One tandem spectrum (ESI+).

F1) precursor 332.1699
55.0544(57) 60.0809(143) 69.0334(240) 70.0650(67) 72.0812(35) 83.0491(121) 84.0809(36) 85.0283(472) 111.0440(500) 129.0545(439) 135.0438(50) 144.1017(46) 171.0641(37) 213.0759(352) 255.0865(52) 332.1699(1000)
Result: The ion is C15H26NO7+. Likely class: Fatty Acyls. RT 2.9 min.
Peak formulas, by exact mass: 332.1699 = C15H26NO7+ (precursor); 255.0865 = C12H15O6+ (C3H11NO lost); 213.0759 = C10H13O5+ (C5H13NO2 lost); 171.0641 = C8H11O4+ (C7H15NO3 lost); 144.1017 = C7H14NO2+ (C8H12O5 lost); 135.0438 = C8H7O2+ (C7H19NO5 lost); 129.0545 = C6H9O3+; 111.0440 = C6H7O2+; 85.0283 = C4H5O2+; 84.0809 = C5H10N+; 83.0491 = C5H7O+; 72.0812 = C4H10N+; 70.0650 = C4H8N+; 69.0334 = C4H5O+; 60.0809 = C3H10N+; 55.0544 = C4H7+

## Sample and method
Species: Mus musculus
Acquired on: Q Exactive
Sample metadata: material: liver; extract: 70% methanol
Title: BAAT knockout mouse metabolome
